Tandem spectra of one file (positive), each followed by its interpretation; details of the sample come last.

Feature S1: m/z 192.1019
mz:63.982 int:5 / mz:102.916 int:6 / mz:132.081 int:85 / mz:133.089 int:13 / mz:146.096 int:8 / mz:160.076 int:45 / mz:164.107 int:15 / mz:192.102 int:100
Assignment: The ion is C11H14NO2+. RT = 3.7 min.
Peaks: 132.081 C9H10N+; 146.096 C10H12N+; 160.076 C10H10NO+; 164.107 C10H14NO+; 192.102 C11H14NO2+ precursor

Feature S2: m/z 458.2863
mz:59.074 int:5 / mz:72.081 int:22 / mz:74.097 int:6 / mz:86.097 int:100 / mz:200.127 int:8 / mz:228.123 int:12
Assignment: The ion is C22H40N3O7+. RT = 3.7 min.
Peaks: 72.081 C4H10N+; 74.097 C4H12N+; 86.097 C5H12N+; 228.123 C11H18NO4+

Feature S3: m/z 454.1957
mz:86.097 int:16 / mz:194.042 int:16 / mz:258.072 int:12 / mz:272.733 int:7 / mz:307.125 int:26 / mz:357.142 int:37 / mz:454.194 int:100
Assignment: Likely formula C22H29N3O6 ([M+Na]+, ion C22H29N3NaO6+). RT = 3.7 min.
Peaks: 86.097 C5H12N+; 194.042 C7H9NNaO4+; 258.072 C9H12N3O6+; 357.142 C17H22N2NaO5+; 454.194 C22H29N3NaO6+ precursor

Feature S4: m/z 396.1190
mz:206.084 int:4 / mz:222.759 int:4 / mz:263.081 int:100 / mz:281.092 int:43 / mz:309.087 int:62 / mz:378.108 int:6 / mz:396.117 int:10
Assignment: Likely formula C20H17N3O6 ([M+H]+, ion C20H18N3O6+). RT = 3.7 min.
Possible structures for C20H17N3O6 [M+H]+ (probability): 20% O=C(NC(CO)C(=O)O)c1cc2c([nH]c3ccccc32)c(-c2ccc(CO)o2)n1 (in silico); 80% other
Peaks: 263.081 C16H11N2O2+; 281.092 C16H13N2O3+; 309.087 C17H13N2O4+; 396.117 C20H18N3O6+ precursor

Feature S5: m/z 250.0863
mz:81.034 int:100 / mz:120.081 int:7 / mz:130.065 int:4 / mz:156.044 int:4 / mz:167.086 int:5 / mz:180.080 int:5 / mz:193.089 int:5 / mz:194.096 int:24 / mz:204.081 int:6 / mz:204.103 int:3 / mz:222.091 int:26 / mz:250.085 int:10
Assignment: The ion is C16H12NO2+. RT = 3.7 min.
Peaks: 81.034 C5H5O+; 156.044 C10H6NO+; 167.086 C13H11+; 180.080 C13H10N+; 194.096 C14H12N+; 204.081 C15H10N+; 222.091 C15H12NO+; 250.085 C16H12NO2+ precursor

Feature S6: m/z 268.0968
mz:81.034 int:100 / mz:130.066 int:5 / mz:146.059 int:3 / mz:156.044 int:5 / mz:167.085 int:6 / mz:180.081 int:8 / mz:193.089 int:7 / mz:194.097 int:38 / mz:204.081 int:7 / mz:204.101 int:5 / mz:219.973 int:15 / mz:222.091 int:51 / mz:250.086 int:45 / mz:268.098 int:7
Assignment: Likely formula C16H13NO3 ([M+H]+, ion C16H14NO3+). RT = 3.7 min.
Peaks: 81.034 C5H5O+; 130.066 C9H8N+; 156.044 C10H6NO+; 167.085 C13H11+; 180.081 C13H10N+; 194.097 C14H12N+; 204.081 C15H10N+; 222.091 C15H12NO+; 250.086 C16H12NO2+; 268.098 C16H14NO3+ precursor

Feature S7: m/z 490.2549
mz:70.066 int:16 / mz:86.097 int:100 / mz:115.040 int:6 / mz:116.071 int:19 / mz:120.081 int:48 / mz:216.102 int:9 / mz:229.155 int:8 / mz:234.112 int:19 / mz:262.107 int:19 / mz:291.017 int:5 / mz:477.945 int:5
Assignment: Likely formula C25H35N3O7 ([M+H]+, ion C25H36N3O7+). RT = 3.7 min.
Possible structures for C25H35N3O7 [M+H]+ (probability): 22% CCC(C)C(NC(=O)C(Cc1ccccc1)NC(=O)CCCC(=O)O)C(=O)N1CCCC1C(=O)O (in silico); 78% other
Peaks: 70.066 C4H8N+; 86.097 C5H12N+; 115.040 C5H7O3+; 116.071 C5H10NO2+; 120.081 C8H10N+; 216.102 C13H14NO2+; 229.155 C11H21N2O3+; 262.107 C14H16NO4+

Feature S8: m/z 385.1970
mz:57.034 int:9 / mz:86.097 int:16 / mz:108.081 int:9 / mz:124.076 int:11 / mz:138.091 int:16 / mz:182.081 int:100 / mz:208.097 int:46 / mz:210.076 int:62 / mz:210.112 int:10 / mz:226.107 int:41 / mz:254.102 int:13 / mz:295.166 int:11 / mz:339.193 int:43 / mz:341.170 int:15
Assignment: Likely formula C18H28N2O7 ([M+H]+, ion C18H29N2O7+). RT = 3.7 min.
Peaks: 57.034 C3H5O+; 86.097 C5H12N+; 108.081 C7H10N+; 124.076 C7H10NO+; 138.091 C8H12NO+; 182.081 C9H12NO3+; 208.097 C11H14NO3+; 210.076 C10H12NO4+; 254.102 C12H16NO5+; 295.166 C15H23N2O4+; 339.193 C17H27N2O5+

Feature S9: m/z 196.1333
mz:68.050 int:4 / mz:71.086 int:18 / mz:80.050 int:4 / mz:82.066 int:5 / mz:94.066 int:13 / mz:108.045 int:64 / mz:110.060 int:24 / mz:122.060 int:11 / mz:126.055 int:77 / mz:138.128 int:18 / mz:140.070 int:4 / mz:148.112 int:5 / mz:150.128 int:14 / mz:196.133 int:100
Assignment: The ion is C11H18NO2+. RT = 3.7 min.
Peaks: 68.050 C4H6N+; 71.086 C5H11+; 80.050 C5H6N+; 82.066 C5H8N+; 94.066 C6H8N+; 108.045 C6H6NO+; 110.060 C6H8NO+; 122.060 C7H8NO+; 126.055 C6H8NO2+; 138.128 C9H16N+; 140.070 C7H10NO2+; 148.112 C10H14N+; 150.128 C10H16N+; 196.133 C11H18NO2+ precursor

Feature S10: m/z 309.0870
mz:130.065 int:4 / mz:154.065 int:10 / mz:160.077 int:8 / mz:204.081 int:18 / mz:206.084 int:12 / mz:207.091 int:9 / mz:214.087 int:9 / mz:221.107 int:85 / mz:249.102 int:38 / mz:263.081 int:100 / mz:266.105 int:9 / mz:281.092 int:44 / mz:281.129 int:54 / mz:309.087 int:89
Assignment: The ion is C17H13N2O4+. May be an in-source fragment. Possibly an in-source product of S4. RT = 3.7 min.
Peaks: 130.065 C9H8N+; 154.065 C11H8N+; 204.081 C15H10N+; 206.084 C14H10N2+•; 221.107 C15H13N2+; 263.081 C16H11N2O2+; 281.092 C16H13N2O3+; 309.087 C17H13N2O4+ precursor

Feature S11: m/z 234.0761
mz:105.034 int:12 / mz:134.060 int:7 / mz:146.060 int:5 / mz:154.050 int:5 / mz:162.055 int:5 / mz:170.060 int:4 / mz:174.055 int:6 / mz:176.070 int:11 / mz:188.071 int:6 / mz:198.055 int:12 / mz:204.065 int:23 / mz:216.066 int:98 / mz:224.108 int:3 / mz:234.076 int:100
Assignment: Likely formula C12H11NO4 ([M+H]+, ion C12H12NO4+). RT = 3.8 min.
Peaks: 105.034 C7H5O+; 134.060 C8H8NO+; 146.060 C9H8NO+; 154.050 C7H8NO3+; 162.055 C9H8NO2+; 170.060 C11H8NO+; 174.055 C10H8NO2+; 188.071 C11H10NO2+; 198.055 C12H8NO2+; 204.065 C11H10NO3+; 216.066 C12H10NO3+; 234.076 C12H12NO4+ precursor

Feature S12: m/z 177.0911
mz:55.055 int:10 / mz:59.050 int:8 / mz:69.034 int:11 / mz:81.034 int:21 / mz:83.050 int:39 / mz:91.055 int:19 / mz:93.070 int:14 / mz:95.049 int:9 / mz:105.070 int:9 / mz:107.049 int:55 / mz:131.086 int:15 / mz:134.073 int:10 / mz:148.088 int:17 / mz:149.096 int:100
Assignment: The ion is C11H13O2+. May be an in-source fragment. RT = 3.8 min.
Peaks: 55.055 C4H7+; 59.050 C3H7O+; 69.034 C4H5O+; 81.034 C5H5O+; 83.050 C5H7O+; 91.055 C7H7+; 93.070 C7H9+; 95.049 C6H7O+; 105.070 C8H9+; 107.049 C7H7O+; 131.086 C10H11+; 134.073 C9H10O+•; 148.088 C10H12O+•; 149.096 C10H13O+

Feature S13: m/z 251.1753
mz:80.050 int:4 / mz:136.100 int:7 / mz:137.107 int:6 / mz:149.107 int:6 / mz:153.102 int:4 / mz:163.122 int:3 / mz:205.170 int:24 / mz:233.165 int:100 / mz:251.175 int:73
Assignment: Likely formula C14H22N2O2 ([M+H]+, ion C14H23N2O2+). RT = 3.8 min.
Peaks: 80.050 C5H6N+; 137.107 C8H13N2+; 149.107 C9H13N2+; 153.102 C8H13N2O+; 205.170 C13H21N2+; 233.165 C14H21N2O+; 251.175 C14H23N2O2+ precursor

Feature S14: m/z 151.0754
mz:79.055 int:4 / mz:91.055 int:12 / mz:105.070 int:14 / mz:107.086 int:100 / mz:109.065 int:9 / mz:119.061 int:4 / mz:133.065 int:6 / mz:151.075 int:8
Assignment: The ion is C9H11O2+. RT = 3.8 min.
Peaks: 91.055 C7H7+; 105.070 C8H9+; 107.086 C8H11+; 109.065 C7H9O+; 133.065 C9H9O+; 151.075 C9H11O2+ precursor

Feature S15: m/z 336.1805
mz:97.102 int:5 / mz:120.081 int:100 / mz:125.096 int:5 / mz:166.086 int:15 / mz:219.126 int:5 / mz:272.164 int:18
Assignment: Likely formula C18H25NO5 ([M+H]+, ion C18H26NO5+). RT = 3.8 min.
Possible structures for C18H25NO5 [M+H]+ (probability): 21% 9-[[(1S)-1-carboxy-2-phenylethyl]amino]-9-oxononanoic acid, O=C(O)CCCCCCCC(=O)NC(Cc1ccccc1)C(=O)O (in silico); 79% other
Peaks: 97.102 C7H13+; 120.081 C8H10N+; 125.096 C8H13O+; 166.086 C9H12NO2+

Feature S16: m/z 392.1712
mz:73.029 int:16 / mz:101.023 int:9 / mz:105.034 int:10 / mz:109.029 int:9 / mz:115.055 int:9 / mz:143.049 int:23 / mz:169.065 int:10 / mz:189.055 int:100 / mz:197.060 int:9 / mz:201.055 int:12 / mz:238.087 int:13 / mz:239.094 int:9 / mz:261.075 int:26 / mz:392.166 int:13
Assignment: The ion is C20H26NO7+. RT = 3.8 min.
Peaks: 73.029 C3H5O2+; 101.023 C4H5O3+; 105.034 C7H5O+; 109.029 C6H5O2+; 115.055 C9H7+; 143.049 C10H7O+; 169.065 C12H9O+; 189.055 C11H9O3+; 197.060 C13H9O2+; 201.055 C12H9O3+; 261.075 C14H13O5+

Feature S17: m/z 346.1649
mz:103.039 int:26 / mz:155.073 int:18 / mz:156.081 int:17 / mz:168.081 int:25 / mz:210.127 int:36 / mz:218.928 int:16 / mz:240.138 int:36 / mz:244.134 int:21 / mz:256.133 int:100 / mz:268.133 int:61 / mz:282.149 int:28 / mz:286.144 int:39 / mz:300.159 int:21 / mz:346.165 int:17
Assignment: Likely formula C19H23NO5 ([M+H]+, ion C19H24NO5+). RT = 3.8 min.
Peaks: 103.039 C4H7O3+; 155.073 C11H9N+•; 156.081 C11H10N+; 168.081 C12H10N+; 210.127 C15H16N+; 240.138 C16H18NO+; 244.134 C15H18NO2+; 256.133 C16H18NO2+; 282.149 C18H20NO2+; 286.144 C17H20NO3+; 300.159 C18H22NO3+; 346.165 C19H24NO5+ precursor

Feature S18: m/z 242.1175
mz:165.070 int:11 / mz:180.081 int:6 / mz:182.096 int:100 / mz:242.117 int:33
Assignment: The ion is C15H16NO2+. RT = 3.8 min.
Peaks: 165.070 C13H9+; 180.081 C13H10N+; 182.096 C13H12N+; 242.117 C15H16NO2+ precursor

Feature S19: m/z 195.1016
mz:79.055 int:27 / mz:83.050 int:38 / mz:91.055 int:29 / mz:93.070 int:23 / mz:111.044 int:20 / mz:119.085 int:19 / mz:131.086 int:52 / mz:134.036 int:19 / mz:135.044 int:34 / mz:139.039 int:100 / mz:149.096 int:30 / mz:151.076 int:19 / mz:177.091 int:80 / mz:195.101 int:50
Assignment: Likely formula C11H14O3 ([M+H]+, ion C11H15O3+). RT = 3.8 min.
Peaks: 79.055 C6H7+; 83.050 C5H7O+; 91.055 C7H7+; 93.070 C7H9+; 111.044 C6H7O2+; 119.085 C9H11+; 131.086 C10H11+; 134.036 C8H6O2+•; 135.044 C8H7O2+; 139.039 C7H7O3+; 149.096 C10H13O+; 151.076 C9H11O2+; 177.091 C11H13O2+; 195.101 C11H15O3+ precursor

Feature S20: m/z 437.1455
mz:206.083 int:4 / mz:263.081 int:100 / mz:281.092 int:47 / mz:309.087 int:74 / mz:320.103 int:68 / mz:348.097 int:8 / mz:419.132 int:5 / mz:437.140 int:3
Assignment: Likely formula C22H20N4O6 ([M+H]+, ion C22H21N4O6+). RT = 3.8 min.
Peaks: 263.081 C16H11N2O2+; 281.092 C16H13N2O3+

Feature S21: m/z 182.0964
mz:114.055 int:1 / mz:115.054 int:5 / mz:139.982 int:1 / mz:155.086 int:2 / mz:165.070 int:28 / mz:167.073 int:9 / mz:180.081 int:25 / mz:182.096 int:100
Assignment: The ion is C13H12N+. RT = 3.8 min.
Peaks: 115.054 C9H7+; 155.086 C12H11+; 165.070 C13H9+; 182.096 C13H12N+ precursor

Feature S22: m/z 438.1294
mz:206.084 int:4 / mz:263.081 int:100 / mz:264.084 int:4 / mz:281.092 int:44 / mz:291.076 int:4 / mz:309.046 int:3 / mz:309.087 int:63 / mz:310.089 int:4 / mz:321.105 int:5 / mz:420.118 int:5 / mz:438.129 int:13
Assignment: Likely formula C22H19N3O7 ([M+H]+, ion C22H20N3O7+). RT = 3.8 min.
Possible structures for C22H19N3O7 [M+H]+ (probability): 21% O=C(O)CCC(NC(=O)c1cc2c([nH]c3ccccc32)c(-c2ccc(CO)o2)n1)C(=O)O (in silico); 79% other
Peaks: 263.081 C16H11N2O2+; 281.092 C16H13N2O3+; 291.076 C17H11N2O3+; 438.129 C22H20N3O7+ precursor

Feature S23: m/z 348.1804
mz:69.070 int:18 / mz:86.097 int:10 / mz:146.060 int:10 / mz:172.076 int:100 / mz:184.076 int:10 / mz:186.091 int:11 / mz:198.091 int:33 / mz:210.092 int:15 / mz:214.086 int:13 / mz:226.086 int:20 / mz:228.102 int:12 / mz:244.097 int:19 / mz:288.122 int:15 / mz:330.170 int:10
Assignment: The ion is C19H26NO5+. RT = 3.9 min.
Peaks: 69.070 C5H9+; 86.097 C5H12N+; 146.060 C9H8NO+; 172.076 C11H10NO+; 184.076 C12H10NO+; 186.091 C12H12NO+; 198.091 C13H12NO+; 214.086 C13H12NO2+; 228.102 C14H14NO2+; 244.097 C14H14NO3+; 330.170 C19H24NO4+

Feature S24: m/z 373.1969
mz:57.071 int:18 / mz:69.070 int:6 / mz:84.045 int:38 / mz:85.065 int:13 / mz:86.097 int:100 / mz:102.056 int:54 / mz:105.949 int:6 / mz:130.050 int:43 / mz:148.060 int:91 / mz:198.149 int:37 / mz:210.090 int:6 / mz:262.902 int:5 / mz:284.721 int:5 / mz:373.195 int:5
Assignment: Likely formula C17H28N2O7 ([M+H]+, ion C17H29N2O7+). RT = 3.9 min.
Peaks: 57.071 C4H9+; 69.070 C5H9+; 84.045 C4H6NO+; 85.065 C5H9O+; 86.097 C5H12N+; 102.056 C4H8NO2+; 130.050 C5H8NO3+; 148.060 C5H10NO4+; 198.149 C11H20NO2+; 373.195 C17H29N2O7+ precursor

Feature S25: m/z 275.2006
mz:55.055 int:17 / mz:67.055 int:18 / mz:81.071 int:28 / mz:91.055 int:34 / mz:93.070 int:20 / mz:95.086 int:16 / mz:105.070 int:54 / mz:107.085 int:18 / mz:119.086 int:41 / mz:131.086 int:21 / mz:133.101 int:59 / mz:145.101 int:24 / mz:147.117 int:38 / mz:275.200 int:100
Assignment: The ion is C18H27O2+. Class: Fatty Acyls. RT = 3.9 min.
Peaks: 55.055 C4H7+; 67.055 C5H7+; 81.071 C6H9+; 91.055 C7H7+; 93.070 C7H9+; 95.086 C7H11+; 105.070 C8H9+; 107.085 C8H11+; 119.086 C9H11+; 131.086 C10H11+; 133.101 C10H13+; 145.101 C11H13+; 147.117 C11H15+; 275.200 C18H27O2+ precursor

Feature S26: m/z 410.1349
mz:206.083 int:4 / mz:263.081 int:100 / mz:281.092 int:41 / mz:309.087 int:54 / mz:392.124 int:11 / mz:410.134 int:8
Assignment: Likely formula C21H19N3O6 ([M+H]+, ion C21H20N3O6+). RT = 3.9 min.
Possible structures for C21H19N3O6 [M+H]+ (probability): 16% CC(O)C(NC(=O)c1cc2c([nH]c3ccccc32)c(-c2ccc(CO)o2)n1)C(=O)O (in silico); 84% other
Peaks: 263.081 C16H11N2O2+; 281.092 C16H13N2O3+; 309.087 C17H13N2O4+; 410.134 C21H20N3O6+ precursor

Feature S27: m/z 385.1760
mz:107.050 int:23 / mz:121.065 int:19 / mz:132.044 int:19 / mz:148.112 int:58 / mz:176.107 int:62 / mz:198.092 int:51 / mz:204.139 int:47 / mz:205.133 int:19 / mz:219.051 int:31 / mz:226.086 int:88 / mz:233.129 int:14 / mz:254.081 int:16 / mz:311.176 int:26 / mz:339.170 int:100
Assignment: Likely formula C21H24N2O5 ([M+H]+, ion C21H25N2O5+). RT = 3.9 min.
Peaks: 107.050 C7H7O+; 121.065 C8H9O+; 132.044 C8H6NO+; 148.112 C10H14N+; 176.107 C11H14NO+; 198.092 C13H12NO+; 204.139 C13H18NO+; 205.133 C12H17N2O+; 226.086 C14H12NO2+; 233.129 C13H17N2O2+; 254.081 C15H12NO3+; 311.176 C19H23N2O2+; 339.170 C20H23N2O3+

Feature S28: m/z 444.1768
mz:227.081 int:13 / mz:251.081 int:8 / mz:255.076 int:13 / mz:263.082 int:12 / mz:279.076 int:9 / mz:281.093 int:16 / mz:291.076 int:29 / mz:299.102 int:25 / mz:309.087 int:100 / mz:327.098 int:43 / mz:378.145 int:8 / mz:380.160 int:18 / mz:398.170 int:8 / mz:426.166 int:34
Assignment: Likely formula C22H25N3O7 ([M+H]+, ion C22H26N3O7+). Class: Harmala alkaloids. RT = 3.9 min.
Peaks: 251.081 C15H11N2O2+; 255.076 C14H11N2O3+; 263.082 C16H11N2O2+; 281.093 C16H13N2O3+; 309.087 C17H13N2O4+; 327.098 C17H15N2O5+; 378.145 C21H20N3O4+; 380.160 C21H22N3O4+; 426.166 C22H24N3O6+

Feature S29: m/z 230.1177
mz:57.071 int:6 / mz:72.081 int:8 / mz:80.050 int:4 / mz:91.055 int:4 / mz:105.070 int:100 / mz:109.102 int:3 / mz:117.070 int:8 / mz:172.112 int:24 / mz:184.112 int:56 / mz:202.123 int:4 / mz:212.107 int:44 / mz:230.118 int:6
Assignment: Likely formula C14H15NO2 ([M+H]+, ion C14H16NO2+). RT = 3.9 min.
Possible structures for C14H15NO2 [M+H]+ (probability): 30% Ganodine, O=Cc1ccc(CO)n1CCc1ccccc1; 6% O=C(CO)c1cccn1CCc1ccccc1 (in silico); 64% other
Peaks: 57.071 C4H9+; 72.081 C4H10N+; 105.070 C8H9+; 117.070 C9H9+; 172.112 C12H14N+; 184.112 C13H14N+; 202.123 C13H16NO+; 212.107 C14H14NO+; 230.118 C14H16NO2+ precursor

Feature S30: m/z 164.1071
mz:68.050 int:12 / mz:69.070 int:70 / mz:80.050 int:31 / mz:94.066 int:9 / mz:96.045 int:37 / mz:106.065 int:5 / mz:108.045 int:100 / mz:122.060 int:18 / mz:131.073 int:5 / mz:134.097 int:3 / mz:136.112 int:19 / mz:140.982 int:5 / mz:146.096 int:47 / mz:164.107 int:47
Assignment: The ion is C10H14NO+. May be an in-source fragment. RT = 3.9 min.
Peaks: 68.050 C4H6N+; 69.070 C5H9+; 80.050 C5H6N+; 94.066 C6H8N+; 96.045 C5H6NO+; 106.065 C7H8N+; 108.045 C6H6NO+; 122.060 C7H8NO+; 136.112 C9H14N+; 146.096 C10H12N+; 164.107 C10H14NO+ precursor

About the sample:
Organisms in the study include: Botrytis cinerea, Bacillus subtilis
Mass spectrometer: Q Exactive HF
Preparation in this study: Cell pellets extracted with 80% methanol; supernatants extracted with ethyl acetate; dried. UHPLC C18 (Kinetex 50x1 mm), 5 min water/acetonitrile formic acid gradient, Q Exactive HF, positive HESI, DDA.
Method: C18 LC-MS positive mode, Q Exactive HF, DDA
Title: Botrytis-Bacillus - Interaction
Accession: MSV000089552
